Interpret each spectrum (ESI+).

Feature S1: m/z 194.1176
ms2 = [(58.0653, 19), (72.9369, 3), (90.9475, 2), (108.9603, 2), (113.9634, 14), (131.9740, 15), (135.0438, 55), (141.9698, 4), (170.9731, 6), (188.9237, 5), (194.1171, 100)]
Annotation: C11H16NO2+; most likely C11H15NO2 as [M+H]+. No structure assigned. It comes off at 40 s.
Candidates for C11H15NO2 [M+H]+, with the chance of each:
- 9% 1,3-Benzodioxolylbutanamine, CCC(N)Cc1ccc2c(c1)OCO2
- 3% CNC(C)Cc1cccc(C(=O)O)c1 (in silico)
- 88% none of these
Peak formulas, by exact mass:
- 194.1171: C11H16NO2+ (precursor)
- 135.0438: C8H7O2+
- 58.0653: C3H8N+

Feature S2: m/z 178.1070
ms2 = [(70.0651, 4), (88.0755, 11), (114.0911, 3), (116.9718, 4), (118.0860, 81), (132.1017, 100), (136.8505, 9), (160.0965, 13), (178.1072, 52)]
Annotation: C7H16NO4+; most likely C7H15NO4 as [M+H]+. No structure assigned. Likely class: Carboxylic acids and derivatives. It comes off at 77 s.
Candidates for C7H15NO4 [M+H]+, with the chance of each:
- 8% CC(NC(C)(C)C(=O)O)C(O)O
- 3% 2-[bis(2-hydroxyethyl)amino]propanoic acid, CC(C(=O)O)N(CCO)CCO (in silico)
- 89% none of these
Peak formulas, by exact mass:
- 178.1072: C7H16NO4+ (precursor)
- 160.0965: C7H14NO3+
- 132.1017: C6H14NO2+
- 118.0860: C5H12NO2+
- 88.0755: C4H10NO+
- 70.0651: C4H8N+

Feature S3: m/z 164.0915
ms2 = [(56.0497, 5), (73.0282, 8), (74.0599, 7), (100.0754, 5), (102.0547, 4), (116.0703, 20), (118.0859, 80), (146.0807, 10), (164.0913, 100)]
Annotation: Composition C6H14NO4+; not identified further. It comes off at 80 s.
Candidates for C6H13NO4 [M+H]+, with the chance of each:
- 38% Bicine, O=C(O)CN(CCO)CCO
- 8% CC[N+]([O-])(CCO)CC(=O)O (in silico)
- 54% none of these
Peak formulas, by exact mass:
- 164.0913: C6H14NO4+ (precursor)
- 146.0807: C6H12NO3+
- 118.0859: C5H12NO2+
- 116.0703: C5H10NO2+
- 102.0547: C4H8NO2+
- 100.0754: C5H10NO+
- 74.0599: C3H8NO+
- 73.0282: C3H5O2+
- 56.0497: C3H6N+

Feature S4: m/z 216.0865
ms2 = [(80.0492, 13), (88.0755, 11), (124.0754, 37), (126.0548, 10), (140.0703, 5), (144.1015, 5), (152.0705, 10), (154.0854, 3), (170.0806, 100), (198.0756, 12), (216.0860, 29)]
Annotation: C9H14NO5+; most likely C9H13NO5 as [M+H]+. No structure assigned. It comes off at 84 s.
Peak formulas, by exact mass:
- 216.0860: C9H14NO5+ (precursor)
- 198.0756: C9H12NO4+
- 170.0806: C8H12NO3+
- 152.0705: C8H10NO2+
- 144.1015: C7H14NO2+
- 140.0703: C7H10NO2+
- 126.0548: C6H8NO2+
- 124.0754: C7H10NO+
- 88.0755: C4H10NO+
- 80.0492: C5H6N+

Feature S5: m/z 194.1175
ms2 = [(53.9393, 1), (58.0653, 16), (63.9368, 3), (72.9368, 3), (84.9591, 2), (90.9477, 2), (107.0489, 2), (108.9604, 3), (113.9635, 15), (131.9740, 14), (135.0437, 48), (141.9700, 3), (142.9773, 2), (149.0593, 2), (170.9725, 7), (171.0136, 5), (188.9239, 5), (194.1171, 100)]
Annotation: C11H16NO2+; most likely C11H15NO2 as [M+H]+. No structure assigned. It comes off at 104 s.
Candidates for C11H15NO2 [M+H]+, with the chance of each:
- 19% Butyl 4-aminobenzoate, CCCCOC(=O)c1ccc(N)cc1
- 3% CNC(C)Cc1cccc(C(=O)O)c1 (in silico)
- 78% none of these
Peak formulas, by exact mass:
- 194.1171: C11H16NO2+ (precursor)
- 149.0593: C9H9O2+
- 135.0437: C8H7O2+
- 58.0653: C3H8N+

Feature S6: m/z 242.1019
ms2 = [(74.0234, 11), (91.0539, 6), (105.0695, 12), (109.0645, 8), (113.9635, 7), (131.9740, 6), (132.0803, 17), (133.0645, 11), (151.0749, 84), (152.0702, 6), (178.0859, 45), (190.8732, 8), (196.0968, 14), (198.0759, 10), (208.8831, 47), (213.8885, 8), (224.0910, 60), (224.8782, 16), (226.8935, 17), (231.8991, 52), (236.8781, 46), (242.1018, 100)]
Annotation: C11H16NO5+; most likely C11H15NO5 as [M+H]+. No structure assigned. It comes off at 113 s.
Peak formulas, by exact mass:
- 242.1018: C11H16NO5+ (precursor)
- 224.0910: C11H14NO4+
- 198.0759: C9H12NO4+
- 196.0968: C10H14NO3+
- 178.0859: C10H12NO2+
- 152.0702: C8H10NO2+
- 151.0749: C9H11O2+
- 133.0645: C9H9O+
- 132.0803: C9H10N+
- 109.0645: C7H9O+
- 105.0695: C8H9+
- 91.0539: C7H7+
- 74.0234: C2H4NO2+

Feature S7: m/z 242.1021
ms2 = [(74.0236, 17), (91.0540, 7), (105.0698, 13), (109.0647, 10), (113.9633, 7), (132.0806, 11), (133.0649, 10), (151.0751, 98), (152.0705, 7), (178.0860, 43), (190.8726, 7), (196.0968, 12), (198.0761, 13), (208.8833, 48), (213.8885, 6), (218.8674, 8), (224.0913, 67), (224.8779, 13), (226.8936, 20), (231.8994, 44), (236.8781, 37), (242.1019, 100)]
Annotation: C11H16NO5+; most likely C11H15NO5 as [M+H]+. No structure assigned. It comes off at 120 s.
Peak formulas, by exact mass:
- 242.1019: C11H16NO5+ (precursor)
- 224.0913: C11H14NO4+
- 198.0761: C9H12NO4+
- 196.0968: C10H14NO3+
- 178.0860: C10H12NO2+
- 152.0705: C8H10NO2+
- 151.0751: C9H11O2+
- 133.0649: C9H9O+
- 132.0806: C9H10N+
- 109.0647: C7H9O+
- 105.0698: C8H9+
- 91.0540: C7H7+
- 74.0236: C2H4NO2+

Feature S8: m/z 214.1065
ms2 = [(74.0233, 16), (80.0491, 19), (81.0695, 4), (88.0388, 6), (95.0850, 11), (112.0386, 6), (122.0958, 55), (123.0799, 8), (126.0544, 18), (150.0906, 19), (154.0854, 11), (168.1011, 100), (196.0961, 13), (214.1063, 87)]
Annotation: Level 2: kainic acid | C10H15NO4 | [M+H]+ | C=C(C)C1CNC(C(=O)O)C1CC(=O)O. It comes off at 167 s.
Peak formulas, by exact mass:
- 214.1063: C10H16NO4+ (precursor)
- 196.0961: C10H14NO3+
- 168.1011: C9H14NO2+
- 154.0854: C8H12NO2+ (*C1C(C(=C)C)CNC1C(=O)O)
- 150.0906: C9H12NO+
- 126.0544: C6H8NO2+
- 123.0799: C8H11O+
- 122.0958: C8H12N+
- 112.0386: C5H6NO2+
- 95.0850: C7H11+
- 88.0388: C3H6NO2+
- 81.0695: C6H9+
- 80.0491: C5H6N+
- 74.0233: C2H4NO2+

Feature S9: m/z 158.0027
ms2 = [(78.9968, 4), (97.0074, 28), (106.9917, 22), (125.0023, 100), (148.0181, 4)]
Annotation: Unassigned. It comes off at 187 s.

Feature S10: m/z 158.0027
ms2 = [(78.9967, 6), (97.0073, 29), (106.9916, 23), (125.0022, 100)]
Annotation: Unknown. It comes off at 207 s.

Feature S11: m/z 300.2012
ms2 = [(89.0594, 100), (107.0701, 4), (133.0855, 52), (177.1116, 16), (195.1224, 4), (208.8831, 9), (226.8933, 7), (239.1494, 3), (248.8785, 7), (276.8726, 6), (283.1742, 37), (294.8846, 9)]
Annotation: Hexaethylene glycol, OCCOCCOCCOCCOCCOCCO; C12H26O7, [M+NH4]+. No standard was run. It comes off at 218 s.
Candidates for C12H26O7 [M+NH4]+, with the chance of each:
- 92% Hexaethylene glycol, OCCOCCOCCOCCOCCOCCO
- 8% none of these
Peak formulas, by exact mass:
- 283.1742: C12H27O7+
- 133.0855: C6H13O3+ (*CCOCCOCCO)
- 89.0594: C4H9O2+ (*CCOCCO)

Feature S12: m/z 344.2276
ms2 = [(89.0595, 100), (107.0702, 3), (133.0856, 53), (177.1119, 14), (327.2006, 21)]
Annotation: heptaethylene glycol, OCCOCCOCCOCCOCCOCCOCCO; C14H30O8, [M+NH4]+. No standard was run. It comes off at 228 s.
Candidates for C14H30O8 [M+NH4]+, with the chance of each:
- 96% heptaethylene glycol, OCCOCCOCCOCCOCCOCCOCCO
- 4% none of these
Peak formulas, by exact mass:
- 327.2006: C14H31O8+
- 177.1119: C8H17O4+ (*CCOCCOCCOCCO)
- 133.0856: C6H13O3+ (*CCOCCOCCO)
- 89.0595: C4H9O2+ (*CCOCCO)

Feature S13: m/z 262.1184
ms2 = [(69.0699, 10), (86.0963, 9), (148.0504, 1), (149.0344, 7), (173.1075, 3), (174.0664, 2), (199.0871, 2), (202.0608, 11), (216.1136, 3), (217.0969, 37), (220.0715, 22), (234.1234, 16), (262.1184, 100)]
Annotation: Level 2: Imazapyr | C13H15N3O3 | [M+H]+ | c1ccnc(C2=NC(C)(C(C)C)C(=O)N2)c1C(=O)O. It comes off at 286 s.
Peak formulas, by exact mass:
- 262.1184: C13H16N3O3+ (precursor)
- 234.1234: C12H16N3O2+
- 220.0715: C10H10N3O3+
- 217.0969: C12H13N2O2+
- 216.1136: C12H14N3O+
- 202.0608: C10H8N3O2+
- 174.0664: C9H8N3O+
- 173.1075: C11H13N2+
- 149.0344: C7H5N2O2+
- 148.0504: C7H6N3O+
- 86.0963: C5H12N+
- 69.0699: C5H9+

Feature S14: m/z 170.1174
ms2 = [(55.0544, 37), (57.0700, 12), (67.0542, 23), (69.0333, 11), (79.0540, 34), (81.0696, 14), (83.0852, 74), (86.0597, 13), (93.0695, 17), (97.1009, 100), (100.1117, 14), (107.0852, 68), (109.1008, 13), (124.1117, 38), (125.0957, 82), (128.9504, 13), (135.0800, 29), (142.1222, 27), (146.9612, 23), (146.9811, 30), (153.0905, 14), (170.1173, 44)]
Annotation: Composition C9H16NO2+; not identified further. It comes off at 290 s.
Peak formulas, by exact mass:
- 170.1173: C9H16NO2+ (precursor)
- 153.0905: C9H13O2+
- 142.1222: C8H16NO+
- 135.0800: C9H11O+
- 125.0957: C8H13O+
- 124.1117: C8H14N+
- 109.1008: C8H13+
- 107.0852: C8H11+
- 100.1117: C6H14N+
- 97.1009: C7H13+
- 93.0695: C7H9+
- 86.0597: C4H8NO+
- 83.0852: C6H11+
- 81.0696: C6H9+
- 79.0540: C6H7+
- 69.0333: C4H5O+
- 67.0542: C5H7+
- 57.0700: C4H9+
- 55.0544: C4H7+

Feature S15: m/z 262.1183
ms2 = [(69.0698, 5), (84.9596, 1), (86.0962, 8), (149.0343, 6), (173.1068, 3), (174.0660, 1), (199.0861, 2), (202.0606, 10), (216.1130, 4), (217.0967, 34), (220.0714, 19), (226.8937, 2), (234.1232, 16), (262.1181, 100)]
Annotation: C13H15N3O3, seen as [M+H]+. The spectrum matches Imazapyr, CC1(C(C)C)N=C(c2ncccc2C(=O)O)NC1=O (MSI level 2). It comes off at 292 s.
Peak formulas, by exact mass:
- 262.1181: C13H16N3O3+ (precursor)
- 234.1232: C12H16N3O2+
- 220.0714: C10H10N3O3+
- 217.0967: C12H13N2O2+
- 216.1130: C12H14N3O+
- 202.0606: C10H8N3O2+
- 199.0861: C12H11N2O+
- 174.0660: C9H8N3O+
- 173.1068: C11H13N2+
- 149.0343: C7H5N2O2+
- 86.0962: C5H12N+
- 69.0698: C5H9+

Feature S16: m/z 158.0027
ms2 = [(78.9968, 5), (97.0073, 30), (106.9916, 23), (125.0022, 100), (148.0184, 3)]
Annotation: No annotation. It comes off at 311 s.

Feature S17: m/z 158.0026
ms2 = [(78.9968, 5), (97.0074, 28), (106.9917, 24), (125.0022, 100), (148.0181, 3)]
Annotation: No annotation. It comes off at 317 s.

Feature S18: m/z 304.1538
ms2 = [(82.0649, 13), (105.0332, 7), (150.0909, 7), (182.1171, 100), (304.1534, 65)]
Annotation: Neutral formula C17H21NO4 ([M+H]+); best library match Cocaine, SMILES COC(=O)C1C(OC(=O)c2ccccc2)CC2CCC1N2C. It comes off at 348 s.
Peak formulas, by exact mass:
- 304.1534: C17H22NO4+ (precursor)
- 182.1171: C10H16NO2+ (*C1CC2CCC(C1C(=O)OC)N2C)
- 150.0909: C9H12NO+
- 105.0332: C7H5O+ benzoyl
- 82.0649: C5H8N+

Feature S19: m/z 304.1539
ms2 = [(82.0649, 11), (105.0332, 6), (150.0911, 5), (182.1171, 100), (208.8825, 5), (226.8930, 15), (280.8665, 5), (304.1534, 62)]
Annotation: [M+H]+, C17H21NO4, COC(=O)C1C(OC(=O)c2ccccc2)CC2CCC1N2C, Cocaine [level 2]. It comes off at 355 s.
Peak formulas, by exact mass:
- 304.1534: C17H22NO4+ (precursor)
- 182.1171: C10H16NO2+ (*C1CC2CCC(C1C(=O)OC)N2C)
- 150.0911: C9H12NO+
- 105.0332: C7H5O+ benzoyl
- 82.0649: C5H8N+

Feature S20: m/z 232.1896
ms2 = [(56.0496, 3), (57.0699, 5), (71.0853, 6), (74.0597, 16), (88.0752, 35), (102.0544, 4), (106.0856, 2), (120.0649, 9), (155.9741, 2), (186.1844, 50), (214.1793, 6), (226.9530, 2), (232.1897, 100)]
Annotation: C12H26NO3+; most likely C12H25NO3 as [M+H]+. No structure assigned. It comes off at 371 s.
Candidates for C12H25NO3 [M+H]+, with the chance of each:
- 15% CCCCCCCCN(CCO)CC(=O)O (in silico)
- 85% none of these
Peak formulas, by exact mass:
- 232.1897: C12H26NO3+ (precursor)
- 214.1793: C12H24NO2+
- 186.1844: C11H24NO+
- 120.0649: C4H10NO3+
- 106.0856: C4H12NO2+
- 102.0544: C4H8NO2+
- 88.0752: C4H10NO+
- 74.0597: C3H8NO+
- 71.0853: C5H11+
- 57.0699: C4H9+
- 56.0496: C3H6N+

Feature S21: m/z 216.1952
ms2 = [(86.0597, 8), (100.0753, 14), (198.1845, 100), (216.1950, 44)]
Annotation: C12H26NO2+; most likely C12H25NO2 as [M+H]+. No structure assigned. It comes off at 382 s.
Peak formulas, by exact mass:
- 216.1950: C12H26NO2+ (precursor)
- 198.1845: C12H24NO+
- 100.0753: C5H10NO+
- 86.0597: C4H8NO+

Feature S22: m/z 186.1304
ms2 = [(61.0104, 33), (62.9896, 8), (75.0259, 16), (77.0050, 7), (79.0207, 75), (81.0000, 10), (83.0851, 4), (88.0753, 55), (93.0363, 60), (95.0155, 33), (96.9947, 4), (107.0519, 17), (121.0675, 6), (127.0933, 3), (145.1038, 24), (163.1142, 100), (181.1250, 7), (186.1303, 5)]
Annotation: Not annotated. It comes off at 383 s.

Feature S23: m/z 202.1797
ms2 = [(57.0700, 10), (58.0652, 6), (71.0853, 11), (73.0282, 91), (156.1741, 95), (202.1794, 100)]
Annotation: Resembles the [M+H]+ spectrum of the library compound (CCCCCCCCNC(C)(C)C(=O)O, m/z 216.1958); the precursor differs by -CH2. (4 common, 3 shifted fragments) Formula C11H23NO2, [M+H]+. Probably one CH2 fewer (demethylated form or lower homolog); the site is not known. The formula is firmer than the structure. It comes off at 389 s.
Peak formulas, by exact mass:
- 202.1794: C11H24NO2+ (precursor)
- 156.1741: C10H22N+
- 73.0282: C3H5O2+
- 71.0853: C5H11+
- 58.0652: C3H8N+
- 57.0700: C4H9+

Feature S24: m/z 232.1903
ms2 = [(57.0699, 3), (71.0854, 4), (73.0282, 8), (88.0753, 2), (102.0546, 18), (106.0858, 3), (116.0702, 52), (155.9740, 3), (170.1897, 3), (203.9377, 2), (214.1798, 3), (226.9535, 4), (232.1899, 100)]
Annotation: C12H26NO3+; most likely C12H25NO3 as [M+H]+. No structure assigned. It comes off at 392 s.
Peak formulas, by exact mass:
- 232.1899: C12H26NO3+ (precursor)
- 214.1798: C12H24NO2+
- 170.1897: C11H24N+
- 116.0702: C5H10NO2+
- 106.0858: C4H12NO2+
- 102.0546: C4H8NO2+
- 73.0282: C3H5O2+
- 71.0854: C5H11+
- 57.0699: C4H9+

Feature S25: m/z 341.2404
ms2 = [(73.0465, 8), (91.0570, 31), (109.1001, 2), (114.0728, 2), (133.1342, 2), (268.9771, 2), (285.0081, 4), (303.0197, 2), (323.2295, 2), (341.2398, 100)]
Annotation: No confident match or formula. It comes off at 397 s.

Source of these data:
Sample: method: laboratory 16; run type: blank
Data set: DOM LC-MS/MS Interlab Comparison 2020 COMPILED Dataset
